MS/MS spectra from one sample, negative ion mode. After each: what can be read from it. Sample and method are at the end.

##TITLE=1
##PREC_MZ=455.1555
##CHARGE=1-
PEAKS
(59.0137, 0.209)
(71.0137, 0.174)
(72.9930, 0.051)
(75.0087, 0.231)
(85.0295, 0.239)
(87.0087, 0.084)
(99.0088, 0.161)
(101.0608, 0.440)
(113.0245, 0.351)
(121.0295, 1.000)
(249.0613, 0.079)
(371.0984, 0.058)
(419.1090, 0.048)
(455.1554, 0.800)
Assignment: C21H27O11-; most likely C21H28O11 as [M-H]-. No structure assigned. Likely class: Organooxygen compounds. (p = 1.00). CE 27.5.
Annotated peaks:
  455.1554: C21H27O11- precursor
  371.0984: C16H19O10- (loss of C5H8O)
  249.0613: C9H13O8-
  121.0295: C7H5O2-
  113.0245: C5H5O3-
  101.0608: C5H9O2-
  99.0088: C4H3O3-
  87.0087: C3H3O3-
  85.0295: C4H5O2-
  75.0087: C2H3O3-
  72.9930: C2HO3-
  71.0137: C3H3O2-
  59.0137: C2H3O2-

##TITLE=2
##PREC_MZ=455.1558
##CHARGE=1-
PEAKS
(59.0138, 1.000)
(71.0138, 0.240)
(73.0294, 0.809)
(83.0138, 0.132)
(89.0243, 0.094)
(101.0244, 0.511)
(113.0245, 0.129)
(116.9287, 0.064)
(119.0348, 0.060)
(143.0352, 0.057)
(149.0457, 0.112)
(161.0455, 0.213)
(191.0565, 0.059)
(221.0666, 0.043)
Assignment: Ion formula C21H27O11-; adduct and structure open. (p = 0.94). CE 27.5.
Annotated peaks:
  221.0666: C8H13O7-
  191.0565: C7H11O6-
  161.0455: C6H9O5-
  149.0457: C5H9O5-
  143.0352: C6H7O4-
  119.0348: C4H7O4-
  113.0245: C5H5O3-
  101.0244: C4H5O3-
  89.0243: C3H5O3-
  83.0138: C4H3O2-
  73.0294: C3H5O2-
  71.0138: C3H3O2-
  59.0138: C2H3O2-

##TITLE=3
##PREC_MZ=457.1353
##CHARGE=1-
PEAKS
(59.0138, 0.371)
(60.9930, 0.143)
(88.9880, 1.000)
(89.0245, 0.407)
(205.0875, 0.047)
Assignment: Ion formula probably C20H25O12-. (p = 0.81). CE 27.5.
Annotated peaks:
  205.0875: C12H13O3-
  89.0245: C3H5O3-
  88.9880: C2HO4-
  60.9930: CHO3-
  59.0138: C2H3O2-

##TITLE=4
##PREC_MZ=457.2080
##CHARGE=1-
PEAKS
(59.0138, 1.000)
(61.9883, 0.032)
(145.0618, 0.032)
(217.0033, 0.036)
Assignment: Ion formula C22H33O10-; adduct and structure open. (p = 0.99). CE 27.5.
Annotated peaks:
  59.0138: C2H3O2-
Structure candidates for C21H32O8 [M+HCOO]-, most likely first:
  CC(=O)OCC1OC(OC(C)C=CC2C(C)=CC(=O)CC2(C)C)C(O)C(O)C1O 0.43
  CC(=O)OC1C(OC(C)C=CC2C(C)=CC(=O)CC2(C)C)OC(CO)C(O)C1O (in silico) 0.03
  other 0.54

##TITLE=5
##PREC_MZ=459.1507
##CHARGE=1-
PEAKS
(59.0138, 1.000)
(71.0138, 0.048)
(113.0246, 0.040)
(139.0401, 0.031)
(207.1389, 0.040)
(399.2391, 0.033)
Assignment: C20H27O12- fits the precursor and fragments; [M-H]- of C20H28O12. Structure not assigned. CE 27.5.
Annotated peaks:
  207.1389: C13H19O2-
  113.0246: C5H5O3-
  71.0138: C3H3O2-
  59.0138: C2H3O2-

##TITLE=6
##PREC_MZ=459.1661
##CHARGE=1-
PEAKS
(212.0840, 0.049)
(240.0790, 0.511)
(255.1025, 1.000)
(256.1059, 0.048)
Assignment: C24H27O9-; most likely C24H28O9 as [M-H]-. No structure assigned. Likely class: Stilbenes. (p = 0.95). CE 27.5.
Annotated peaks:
  255.1025: C16H15O3-
  240.0790: C15H12O3-•

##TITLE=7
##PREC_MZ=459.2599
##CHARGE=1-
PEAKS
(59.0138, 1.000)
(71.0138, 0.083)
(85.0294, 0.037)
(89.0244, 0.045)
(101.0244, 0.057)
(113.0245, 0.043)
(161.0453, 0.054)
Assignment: C23H39O9-; most likely C23H40O9 as [M-H]-. No structure assigned. (p = 0.74). CE 27.5.
Annotated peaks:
  161.0453: C6H9O5-
  113.0245: C5H5O3-
  101.0244: C4H5O3-
  89.0244: C3H5O3-
  71.0138: C3H3O2-
  59.0138: C2H3O2-

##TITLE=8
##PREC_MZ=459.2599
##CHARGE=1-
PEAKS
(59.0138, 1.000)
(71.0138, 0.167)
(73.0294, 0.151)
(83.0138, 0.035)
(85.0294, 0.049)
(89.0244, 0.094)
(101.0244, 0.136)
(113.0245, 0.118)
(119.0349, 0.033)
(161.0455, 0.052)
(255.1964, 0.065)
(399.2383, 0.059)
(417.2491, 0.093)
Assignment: C23H39O9-; most likely C23H40O9 as [M-H]-. No structure assigned. (p = 0.74). CE 27.5.
Annotated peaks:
  417.2491: C21H37O8- (loss of C2H2O)
  399.2383: C21H35O7- (loss of C2H4O2)
  255.1964: C15H27O3-
  161.0455: C6H9O5-
  113.0245: C5H5O3-
  101.0244: C4H5O3-
  89.0244: C3H5O3-
  85.0294: C4H5O2-
  73.0294: C3H5O2-
  71.0138: C3H3O2-
  59.0138: C2H3O2-

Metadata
Study organism: Stemona japonica
Instrument: Q Exactive
Dataset: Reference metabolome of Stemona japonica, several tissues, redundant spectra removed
